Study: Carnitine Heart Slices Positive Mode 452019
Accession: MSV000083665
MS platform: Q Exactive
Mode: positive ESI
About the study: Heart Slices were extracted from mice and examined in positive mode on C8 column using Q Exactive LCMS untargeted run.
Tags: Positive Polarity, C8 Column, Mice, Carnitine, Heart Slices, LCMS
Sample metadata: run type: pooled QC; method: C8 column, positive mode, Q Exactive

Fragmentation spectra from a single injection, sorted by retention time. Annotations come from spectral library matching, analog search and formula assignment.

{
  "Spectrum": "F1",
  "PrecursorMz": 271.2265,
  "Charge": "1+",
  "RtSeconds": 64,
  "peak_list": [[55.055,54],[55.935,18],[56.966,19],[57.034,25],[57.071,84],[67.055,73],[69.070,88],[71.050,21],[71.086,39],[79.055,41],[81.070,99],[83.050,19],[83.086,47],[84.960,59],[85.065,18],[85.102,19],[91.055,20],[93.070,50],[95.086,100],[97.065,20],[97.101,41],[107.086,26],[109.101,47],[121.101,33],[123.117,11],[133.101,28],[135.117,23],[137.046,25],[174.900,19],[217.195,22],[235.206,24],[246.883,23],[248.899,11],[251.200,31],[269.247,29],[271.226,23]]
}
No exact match. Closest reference: MG 18:1 ([M+H-H2O]+ 339.2894), shifted by -68.0626 (-C5H8). That gives C16H31O3+. The formula is firmer than the structure.
Fragment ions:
  55.055 C4H7+
  57.034 C3H5O+
  57.071 C4H9+
  67.055 C5H7+
  69.070 C5H9+
  71.050 C4H7O+
  71.086 C5H11+
  79.055 C6H7+ loss of C10H24O3
  81.070 C6H9+ loss of C10H22O3
  83.086 C6H11+ loss of C10H20O3
  85.065 C5H9O+ loss of C11H22O2
  85.102 C6H13+ loss of C10H18O3
  91.055 C7H7+ loss of C9H24O3
  93.070 C7H9+ loss of C9H22O3
  95.086 C7H11+ loss of C9H20O3
  97.065 C6H9O+ loss of C10H22O2
  97.101 C7H13+ loss of C9H18O3
  107.086 C8H11+ loss of C8H20O3
  109.101 C8H13+ loss of C8H18O3
  121.101 C9H13+ loss of C7H18O3
  123.117 C9H15+ loss of C7H16O3
  133.101 C10H13+ loss of C6H18O3
  135.117 C10H15+ loss of C6H16O3
  271.226 C16H31O3+ precursor

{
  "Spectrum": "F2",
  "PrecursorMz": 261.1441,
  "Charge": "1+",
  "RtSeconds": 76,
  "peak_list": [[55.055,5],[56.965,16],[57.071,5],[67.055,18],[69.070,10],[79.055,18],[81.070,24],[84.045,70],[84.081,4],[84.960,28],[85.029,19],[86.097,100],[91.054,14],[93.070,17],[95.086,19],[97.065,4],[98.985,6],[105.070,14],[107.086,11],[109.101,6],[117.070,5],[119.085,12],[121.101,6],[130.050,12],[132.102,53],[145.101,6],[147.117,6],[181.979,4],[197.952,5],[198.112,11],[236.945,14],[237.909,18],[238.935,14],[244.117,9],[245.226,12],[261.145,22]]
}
Likely formula C11H20N2O5 ([M+H]+, ion C11H21N2O5+). Class: Carboxylic acids and derivatives.
Chance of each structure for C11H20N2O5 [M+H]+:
  0.25 gamma-Glutamylleucine, CC(C)CC(NC(=O)CCC(N)C(=O)O)C(=O)O
  0.13 gamma-Glu-Ile, CCC(C)C(NC(=O)CCC(N)C(=O)O)C(=O)O
  0.09 2-[[(4S)-4-amino-4-carboxybutanoyl]amino]hexanoic acid, CCCCC(NC(=O)CCC(N)C(=O)O)C(=O)O
  0.53 none of these
Fragment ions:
  55.055 C4H7+
  57.071 C4H9+
  67.055 C5H7+ loss of C6H14N2O5
  69.070 C5H9+ loss of C6H12N2O5
  79.055 C6H7+ loss of C5H14N2O5
  81.070 C6H9+ loss of C5H12N2O5
  84.045 C4H6NO+ loss of C7H15NO4
  84.081 C5H10N+ loss of C6H11NO5
  85.029 C4H5O2+ loss of C7H16N2O3
  86.097 C5H12N+ loss of C6H9NO5
  91.054 C7H7+ loss of C4H14N2O5
  93.070 C7H9+ loss of C4H12N2O5
  95.086 C7H11+ loss of C4H10N2O5
  97.065 C6H9O+ loss of C5H12N2O4
  105.070 C8H9+ loss of C3H12N2O5
  107.086 C8H11+ loss of C3H10N2O5
  109.101 C8H13+ loss of C3H8N2O5
  117.070 C9H9+ loss of C2H12N2O5
  119.085 C9H11+ loss of C2H10N2O5
  121.101 C9H13+ loss of C2H8N2O5
  130.050 C5H8NO3+ loss of C6H13NO2
  132.102 C6H14NO2+ loss of C5H7NO3
  198.112 C10H16NO3+ loss of CH5NO2
  261.145 C11H21N2O5+ precursor

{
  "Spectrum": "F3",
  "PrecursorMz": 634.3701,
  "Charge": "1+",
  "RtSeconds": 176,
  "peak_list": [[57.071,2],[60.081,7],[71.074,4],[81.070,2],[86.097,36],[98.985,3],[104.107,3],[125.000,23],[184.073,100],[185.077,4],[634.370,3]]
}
The ion is C31H57NO10P+. Class: Glycerophospholipids.
Fragment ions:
  60.081 C3H10N+
  86.097 C5H12N+
  125.000 C2H6O4P+
  184.073 C5H15NO4P+
  634.370 C31H57NO10P+ precursor

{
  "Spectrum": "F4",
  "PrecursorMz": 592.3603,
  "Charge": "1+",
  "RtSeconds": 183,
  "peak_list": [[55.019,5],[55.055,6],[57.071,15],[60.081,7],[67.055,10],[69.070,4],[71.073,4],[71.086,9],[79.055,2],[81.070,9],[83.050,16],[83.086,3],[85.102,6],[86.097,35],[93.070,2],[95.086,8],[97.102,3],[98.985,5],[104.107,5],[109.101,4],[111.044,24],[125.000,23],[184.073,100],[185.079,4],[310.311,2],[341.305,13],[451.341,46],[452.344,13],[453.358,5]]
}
The ion is C29H55NO9P+. Class: Glycerophospholipids.
Fragment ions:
  55.019 C3H3O+
  55.055 C4H7+
  57.071 C4H9+
  60.081 C3H10N+
  67.055 C5H7+
  69.070 C5H9+
  71.086 C5H11+
  81.070 C6H9+
  83.050 C5H7O+
  85.102 C6H13+
  86.097 C5H12N+
  95.086 C7H11+
  98.985 H4O4P+
  104.107 C5H14NO+
  109.101 C8H13+
  111.044 C6H7O2+
  125.000 C2H6O4P+
  184.073 C5H15NO4P+
  341.305 C21H41O3+
  451.341 C27H47O5+ loss of C2H8NO4P
  453.358 C27H49O5+ loss of C2H6NO4P

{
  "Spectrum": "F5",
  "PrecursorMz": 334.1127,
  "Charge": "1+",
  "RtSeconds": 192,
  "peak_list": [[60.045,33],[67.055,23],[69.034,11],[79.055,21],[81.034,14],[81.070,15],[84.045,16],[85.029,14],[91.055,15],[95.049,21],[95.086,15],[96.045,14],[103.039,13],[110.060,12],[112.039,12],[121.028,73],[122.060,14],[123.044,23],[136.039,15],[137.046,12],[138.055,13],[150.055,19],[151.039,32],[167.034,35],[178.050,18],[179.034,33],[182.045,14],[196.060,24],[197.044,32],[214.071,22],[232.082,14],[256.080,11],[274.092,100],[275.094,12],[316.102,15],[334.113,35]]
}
The ion is C13H20NO9+.
Fragment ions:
  60.045 C2H6NO+
  67.055 C5H7+
  69.034 C4H5O+
  79.055 C6H7+
  81.034 C5H5O+
  81.070 C6H9+
  84.045 C4H6NO+
  85.029 C4H5O2+
  91.055 C7H7+
  95.049 C6H7O+
  95.086 C7H11+
  96.045 C5H6NO+
  103.039 C4H7O3+
  110.060 C6H8NO+
  112.039 C5H6NO2+
  121.028 C7H5O2+
  122.060 C7H8NO+
  123.044 C7H7O2+
  136.039 C7H6NO2+ loss of C6H14O7
  138.055 C7H8NO2+ loss of C6H12O7
  150.055 C8H8NO2+ loss of C5H12O7
  151.039 C8H7O3+ loss of C5H13NO6
  167.034 C8H7O4+ loss of C5H13NO5
  178.050 C9H8NO3+ loss of C4H12O6
  179.034 C9H7O4+ loss of C4H13NO5
  182.045 C8H8NO4+ loss of C5H12O5
  196.060 C9H10NO4+ loss of C4H10O5
  197.044 C9H9O5+ loss of C4H11NO4
  214.071 C9H12NO5+ loss of C4H8O4
  232.082 C9H14NO6+ loss of C4H6O3
  274.092 C11H16NO7+ loss of C2H4O2
  316.102 C13H18NO8+ loss of H2O
  334.113 C13H20NO9+ precursor

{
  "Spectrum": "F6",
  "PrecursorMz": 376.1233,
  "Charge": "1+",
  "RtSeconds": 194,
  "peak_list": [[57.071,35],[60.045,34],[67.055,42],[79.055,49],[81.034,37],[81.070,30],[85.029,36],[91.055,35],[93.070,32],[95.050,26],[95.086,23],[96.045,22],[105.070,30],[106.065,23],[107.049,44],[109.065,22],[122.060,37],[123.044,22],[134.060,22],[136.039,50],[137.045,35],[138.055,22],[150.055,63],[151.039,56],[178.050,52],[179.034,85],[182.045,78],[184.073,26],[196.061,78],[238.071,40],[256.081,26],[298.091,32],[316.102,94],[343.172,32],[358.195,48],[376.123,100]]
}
The ion is C15H22NO10+.
Fragment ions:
  57.071 C4H9+
  60.045 C2H6NO+
  67.055 C5H7+
  79.055 C6H7+
  81.034 C5H5O+
  81.070 C6H9+
  85.029 C4H5O2+
  91.055 C7H7+
  93.070 C7H9+
  95.050 C6H7O+
  95.086 C7H11+
  96.045 C5H6NO+
  105.070 C8H9+
  106.065 C7H8N+
  107.049 C7H7O+
  109.065 C7H9O+
  122.060 C7H8NO+
  123.044 C7H7O2+
  134.060 C8H8NO+
  136.039 C7H6NO2+
  137.045 C4H9O5+
  138.055 C7H8NO2+
  150.055 C8H8NO2+
  151.039 C8H7O3+
  178.050 C9H8NO3+ loss of C6H14O7
  179.034 C9H7O4+ loss of C6H15NO6
  182.045 C8H8NO4+ loss of C7H14O6
  184.073 C9H12O4+•
  196.061 C9H10NO4+ loss of C6H12O6
  238.071 C11H12NO5+ loss of C4H10O5
  256.081 C11H14NO6+ loss of C4H8O4
  298.091 C13H16NO7+ loss of C2H6O3
  316.102 C13H18NO8+ loss of C2H4O2
  376.123 C15H22NO10+ precursor

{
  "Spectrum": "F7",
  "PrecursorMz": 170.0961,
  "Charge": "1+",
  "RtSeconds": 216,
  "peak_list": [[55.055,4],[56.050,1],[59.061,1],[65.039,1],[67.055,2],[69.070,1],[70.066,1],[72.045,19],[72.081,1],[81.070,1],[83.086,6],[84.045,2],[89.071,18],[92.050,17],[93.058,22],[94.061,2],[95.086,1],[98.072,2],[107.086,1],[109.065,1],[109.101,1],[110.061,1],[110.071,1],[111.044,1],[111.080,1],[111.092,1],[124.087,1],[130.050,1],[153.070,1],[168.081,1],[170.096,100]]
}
The ion is C12H12N+. Class: Benzene and substituted derivatives.
Fragment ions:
  55.055 C4H7+ loss of C8H5N
  65.039 C5H5+ loss of C7H7N
  67.055 C5H7+ loss of C7H5N
  81.070 C6H9+ loss of C6H3N
  92.050 C6H6N+ loss of C6H6
  93.058 C6H7N+•
  153.070 C12H9+ loss of NH3
  170.096 C12H12N+ precursor

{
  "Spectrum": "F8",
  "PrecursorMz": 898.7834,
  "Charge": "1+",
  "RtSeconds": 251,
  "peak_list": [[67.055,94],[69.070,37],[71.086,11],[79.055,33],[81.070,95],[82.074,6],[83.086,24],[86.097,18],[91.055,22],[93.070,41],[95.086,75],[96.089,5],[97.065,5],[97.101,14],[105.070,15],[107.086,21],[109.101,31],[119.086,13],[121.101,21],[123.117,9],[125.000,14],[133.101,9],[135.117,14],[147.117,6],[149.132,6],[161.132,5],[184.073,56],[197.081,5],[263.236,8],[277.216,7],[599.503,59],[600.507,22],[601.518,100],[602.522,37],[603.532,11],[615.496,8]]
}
Formula only (level 4): ion C57H104NO6+; adduct uncertain.
Fragment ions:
  67.055 C5H7+
  69.070 C5H9+
  71.086 C5H11+
  79.055 C6H7+
  81.070 C6H9+
  83.086 C6H11+
  86.097 C5H12N+
  91.055 C7H7+
  93.070 C7H9+
  95.086 C7H11+
  97.065 C6H9O+
  97.101 C7H13+
  105.070 C8H9+
  107.086 C8H11+
  109.101 C8H13+
  119.086 C9H11+
  121.101 C9H13+
  123.117 C9H15+
  133.101 C10H13+
  135.117 C10H15+
  147.117 C11H15+
  149.132 C11H17+
  161.132 C12H17+
  184.073 C9H12O4+•
  197.081 C10H13O4+
  277.216 C18H29O2+
  599.503 C39H67O4+
  601.518 C39H69O4+

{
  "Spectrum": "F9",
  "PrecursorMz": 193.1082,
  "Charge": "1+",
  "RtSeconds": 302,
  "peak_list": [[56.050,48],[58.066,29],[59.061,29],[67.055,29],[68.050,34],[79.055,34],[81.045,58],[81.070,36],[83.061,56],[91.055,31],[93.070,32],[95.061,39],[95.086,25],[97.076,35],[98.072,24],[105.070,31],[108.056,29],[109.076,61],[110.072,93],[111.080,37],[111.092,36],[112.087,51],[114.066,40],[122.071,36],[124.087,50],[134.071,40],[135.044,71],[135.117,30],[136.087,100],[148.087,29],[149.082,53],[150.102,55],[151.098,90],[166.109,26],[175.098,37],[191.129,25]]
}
The ion is C9H13N4O+. This ion alone may not settle the call.
Fragment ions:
  56.050 C3H6N+ loss of C6H7N3O
  58.066 C3H8N+ loss of C6H5N3O
  59.061 C2H7N2+ loss of C7H6N2O
  67.055 C5H7+ loss of C4H6N4O
  68.050 C4H6N+ loss of C5H7N3O
  79.055 C6H7+ loss of C3H6N4O
  81.045 C4H5N2+ loss of C5H8N2O
  81.070 C6H9+ loss of C3H4N4O
  83.061 C4H7N2+ loss of C5H6N2O
  91.055 C7H7+ loss of C2H6N4O
  93.070 C7H9+ loss of C2H4N4O
  95.061 C5H7N2+ loss of C4H6N2O
  95.086 C7H11+ loss of C2H2N4O
  97.076 C5H9N2+ loss of C4H4N2O
  98.072 C4H8N3+ loss of C5H5NO
  108.056 C5H6N3+ loss of C4H7NO
  109.076 C6H9N2+ loss of C3H4N2O
  110.072 C5H8N3+ loss of C4H5NO
  111.080 C7H11O+ loss of C2H2N4
  111.092 C6H11N2+ loss of C3H2N2O
  112.087 C5H10N3+ loss of C4H3NO
  114.066 C4H8N3O+ loss of C5H5N
  122.071 C6H8N3+ loss of C3H5NO
  124.087 C6H10N3+ loss of C3H3NO
  134.071 C7H8N3+ loss of C2H5NO
  136.087 C7H10N3+ loss of C2H3NO
  148.087 C8H10N3+ loss of CH3NO
  149.082 C7H9N4+ loss of C2H4O
  150.102 C8H12N3+ loss of HNCO
  151.098 C7H11N4+ loss of C2H2O
  175.098 C9H11N4+ loss of H2O

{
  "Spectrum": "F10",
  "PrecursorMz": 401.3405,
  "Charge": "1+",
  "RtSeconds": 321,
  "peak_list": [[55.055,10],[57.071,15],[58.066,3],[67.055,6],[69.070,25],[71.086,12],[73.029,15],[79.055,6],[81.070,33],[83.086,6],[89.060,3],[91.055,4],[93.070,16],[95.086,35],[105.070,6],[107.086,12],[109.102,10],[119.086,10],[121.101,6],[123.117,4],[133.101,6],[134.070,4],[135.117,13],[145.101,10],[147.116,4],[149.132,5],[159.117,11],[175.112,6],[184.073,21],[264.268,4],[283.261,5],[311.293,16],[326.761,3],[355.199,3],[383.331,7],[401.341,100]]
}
C27H44O2, [M+H]+: 7-Oxocholesterol or an isomer (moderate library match). CC(C)CCCC(C)C1CCC2C3C(=O)C=C4CC(O)CCC4(C)C3CCC12C. (Steroids and steroid derivatives).
Fragment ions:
  55.055 C4H7+
  57.071 C4H9+
  67.055 C5H7+
  69.070 C5H9+
  71.086 C5H11+
  79.055 C6H7+
  81.070 C6H9+
  83.086 C6H11+
  91.055 C7H7+
  93.070 C7H9+
  95.086 C7H11+
  105.070 C8H9+
  107.086 C8H11+
  109.102 C8H13+
  119.086 C9H11+
  121.101 C9H13+
  123.117 C9H15+
  133.101 C10H13+
  135.117 C10H15+
  145.101 C11H13+
  147.116 C11H15+
  159.117 C12H15+
  175.112 C12H15O+
  383.331 C27H43O+ loss of H2O
  401.341 C27H45O2+ precursor

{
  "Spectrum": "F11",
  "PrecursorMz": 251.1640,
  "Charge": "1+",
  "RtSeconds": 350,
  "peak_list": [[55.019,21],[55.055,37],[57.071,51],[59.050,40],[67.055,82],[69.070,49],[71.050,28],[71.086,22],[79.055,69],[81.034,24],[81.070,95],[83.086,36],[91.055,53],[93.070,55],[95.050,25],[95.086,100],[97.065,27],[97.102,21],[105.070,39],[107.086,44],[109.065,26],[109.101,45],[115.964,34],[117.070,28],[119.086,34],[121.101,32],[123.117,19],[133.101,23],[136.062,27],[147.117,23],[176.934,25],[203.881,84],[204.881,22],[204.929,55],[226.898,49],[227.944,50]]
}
The ion is C15H23O3+.
Fragment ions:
  55.019 C3H3O+ loss of C12H20O2
  55.055 C4H7+ loss of C11H16O3
  57.071 C4H9+ loss of C11H14O3
  59.050 C3H7O+ loss of C12H16O2
  67.055 C5H7+ loss of C10H16O3
  69.070 C5H9+ loss of C10H14O3
  71.050 C4H7O+ loss of C11H16O2
  71.086 C5H11+ loss of C10H12O3
  79.055 C6H7+ loss of C9H16O3
  81.034 C5H5O+ loss of C10H18O2
  81.070 C6H9+ loss of C9H14O3
  83.086 C6H11+ loss of C9H12O3
  91.055 C7H7+ loss of C8H16O3
  93.070 C7H9+ loss of C8H14O3
  95.050 C6H7O+ loss of C9H16O2
  95.086 C7H11+ loss of C8H12O3
  97.065 C6H9O+ loss of C9H14O2
  97.102 C7H13+ loss of C8H10O3
  105.070 C8H9+ loss of C7H14O3
  107.086 C8H11+ loss of C7H12O3
  109.065 C7H9O+ loss of C8H14O2
  109.101 C8H13+ loss of C7H10O3
  117.070 C9H9+ loss of C6H14O3
  119.086 C9H11+ loss of C6H12O3
  121.101 C9H13+ loss of C6H10O3
  123.117 C9H15+ loss of C6H8O3
  133.101 C10H13+ loss of C5H10O3
  147.117 C11H15+ loss of C4H8O3

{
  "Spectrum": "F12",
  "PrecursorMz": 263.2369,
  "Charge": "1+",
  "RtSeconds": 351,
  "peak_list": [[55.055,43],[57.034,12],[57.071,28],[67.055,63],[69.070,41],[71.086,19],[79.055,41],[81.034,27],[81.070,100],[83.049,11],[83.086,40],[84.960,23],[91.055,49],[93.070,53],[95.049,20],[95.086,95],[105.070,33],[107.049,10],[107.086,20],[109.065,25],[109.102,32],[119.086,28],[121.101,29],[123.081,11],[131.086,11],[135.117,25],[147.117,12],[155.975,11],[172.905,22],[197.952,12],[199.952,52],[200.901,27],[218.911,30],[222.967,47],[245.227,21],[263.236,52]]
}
The ion is C18H31O+.
Fragment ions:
  55.055 C4H7+
  57.034 C3H5O+
  57.071 C4H9+
  67.055 C5H7+ loss of C13H24O
  69.070 C5H9+ loss of C13H22O
  71.086 C5H11+ loss of C13H20O
  79.055 C6H7+ loss of C12H24O
  81.034 C5H5O+ loss of C13H26
  81.070 C6H9+ loss of C12H22O
  83.049 C5H7O+ loss of C13H24
  83.086 C6H11+ loss of C12H20O
  91.055 C7H7+ loss of C11H24O
  93.070 C7H9+ loss of C11H22O
  95.049 C6H7O+ loss of C12H24
  95.086 C7H11+ loss of C11H20O
  105.070 C8H9+ loss of C10H22O
  107.049 C7H7O+ loss of C11H24
  107.086 C8H11+ loss of C10H20O
  109.065 C7H9O+ loss of C11H22
  109.102 C8H13+ loss of C10H18O
  119.086 C9H11+ loss of C9H20O
  121.101 C9H13+ loss of C9H18O
  123.081 C8H11O+ loss of C10H20
  131.086 C10H11+ loss of C8H20O
  135.117 C10H15+ loss of C8H16O
  147.117 C11H15+ loss of C7H16O
  245.227 C18H29+ loss of H2O
  263.236 C18H31O+ precursor

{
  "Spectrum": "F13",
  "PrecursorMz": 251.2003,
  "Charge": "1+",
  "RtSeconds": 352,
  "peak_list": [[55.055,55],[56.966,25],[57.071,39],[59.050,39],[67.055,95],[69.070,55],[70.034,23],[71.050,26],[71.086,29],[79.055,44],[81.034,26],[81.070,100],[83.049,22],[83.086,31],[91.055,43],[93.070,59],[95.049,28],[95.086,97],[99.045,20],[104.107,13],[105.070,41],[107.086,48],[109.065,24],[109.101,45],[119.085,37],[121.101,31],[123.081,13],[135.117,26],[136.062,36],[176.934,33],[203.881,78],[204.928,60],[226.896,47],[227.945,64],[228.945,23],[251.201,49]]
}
Likely formula C16H26O2 ([M+H]+, ion C16H27O2+).
Chance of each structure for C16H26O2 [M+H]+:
  0.19 Sclareolide, CC1(C)CCCC2(C)C1CCC1(C)OC(=O)CC12
  0.03 COC(=O)C1C(C)=CCC2C(C)(C)CCCC12C
  0.78 none of these
Fragment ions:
  55.055 C4H7+ loss of C12H20O2
  57.071 C4H9+ loss of C12H18O2
  59.050 C3H7O+ loss of C13H20O
  67.055 C5H7+ loss of C11H20O2
  69.070 C5H9+ loss of C11H18O2
  71.050 C4H7O+ loss of C12H20O
  71.086 C5H11+ loss of C11H16O2
  79.055 C6H7+ loss of C10H20O2
  81.034 C5H5O+ loss of C11H22O
  81.070 C6H9+ loss of C10H18O2
  83.049 C5H7O+ loss of C11H20O
  83.086 C6H11+ loss of C10H16O2
  91.055 C7H7+ loss of C9H20O2
  93.070 C7H9+ loss of C9H18O2
  95.049 C6H7O+ loss of C10H20O
  95.086 C7H11+ loss of C9H16O2
  99.045 C5H7O2+ loss of C11H20
  105.070 C8H9+ loss of C8H18O2
  107.086 C8H11+ loss of C8H16O2
  109.065 C7H9O+ loss of C9H18O
  109.101 C8H13+ loss of C8H14O2
  119.085 C9H11+ loss of C7H16O2
  121.101 C9H13+ loss of C7H14O2
  123.081 C8H11O+ loss of C8H16O
  135.117 C10H15+ loss of C6H12O2
  251.201 C16H27O2+ precursor

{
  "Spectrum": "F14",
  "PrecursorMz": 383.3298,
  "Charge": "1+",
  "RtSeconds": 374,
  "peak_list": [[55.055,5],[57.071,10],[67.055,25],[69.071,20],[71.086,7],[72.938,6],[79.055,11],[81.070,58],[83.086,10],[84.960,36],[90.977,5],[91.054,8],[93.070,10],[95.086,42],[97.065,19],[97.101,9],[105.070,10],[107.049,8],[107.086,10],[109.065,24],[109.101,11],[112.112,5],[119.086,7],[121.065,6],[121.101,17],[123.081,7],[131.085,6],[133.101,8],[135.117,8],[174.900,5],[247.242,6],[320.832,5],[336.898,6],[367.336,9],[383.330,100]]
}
The ion is C27H43O+. Class: Steroids and steroid derivatives.
Chance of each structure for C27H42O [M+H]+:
  0.15 CC(C)CCCC(C)C1CCC2C3CCC4=CC(=O)C=CC4(C)C3CCC12C
  0.11 3,5-cholestadien-7-one, CC(C)CCCC(C)C1CCC2C3C(=O)C=C4C=CCCC4(C)C3CCC12C
  0.74 none of these
Fragment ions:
  55.055 C4H7+
  57.071 C4H9+
  67.055 C5H7+
  69.071 C5H9+
  71.086 C5H11+
  79.055 C6H7+
  81.070 C6H9+
  83.086 C6H11+
  91.054 C7H7+
  93.070 C7H9+
  95.086 C7H11+
  97.065 C6H9O+
  97.101 C7H13+
  105.070 C8H9+
  107.049 C7H7O+
  107.086 C8H11+
  109.065 C7H9O+
  109.101 C8H13+
  119.086 C9H11+
  121.065 C8H9O+
  121.101 C9H13+
  123.081 C8H11O+
  131.085 C10H11+
  133.101 C10H13+
  135.117 C10H15+
  247.242 C18H31+ loss of C9H12O
  383.330 C27H43O+ precursor

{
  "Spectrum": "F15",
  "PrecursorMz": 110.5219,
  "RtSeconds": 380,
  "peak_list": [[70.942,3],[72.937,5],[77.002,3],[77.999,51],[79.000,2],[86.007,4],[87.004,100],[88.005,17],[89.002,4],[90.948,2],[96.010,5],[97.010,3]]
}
No confident match or formula.

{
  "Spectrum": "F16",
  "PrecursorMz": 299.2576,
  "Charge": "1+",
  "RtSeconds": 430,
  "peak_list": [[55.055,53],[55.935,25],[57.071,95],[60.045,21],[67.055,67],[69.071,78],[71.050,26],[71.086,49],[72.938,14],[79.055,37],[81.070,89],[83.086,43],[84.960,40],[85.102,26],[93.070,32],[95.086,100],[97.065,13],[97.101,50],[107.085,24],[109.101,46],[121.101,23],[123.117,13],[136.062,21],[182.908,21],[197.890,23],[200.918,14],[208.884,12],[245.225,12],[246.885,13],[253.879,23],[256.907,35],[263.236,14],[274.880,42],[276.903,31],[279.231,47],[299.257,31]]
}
The ion is C18H35O3+.
Fragment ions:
  55.055 C4H7+
  57.071 C4H9+
  67.055 C5H7+
  69.071 C5H9+
  71.050 C4H7O+
  71.086 C5H11+
  79.055 C6H7+
  81.070 C6H9+
  83.086 C6H11+
  85.102 C6H13+
  93.070 C7H9+
  95.086 C7H11+
  97.065 C6H9O+
  97.101 C7H13+
  107.085 C8H11+ loss of C10H24O3
  109.101 C8H13+ loss of C10H22O3
  121.101 C9H13+ loss of C9H22O3
  123.117 C9H15+ loss of C9H20O3
  263.236 C18H31O+ loss of 2 H2O
  299.257 C18H35O3+ precursor
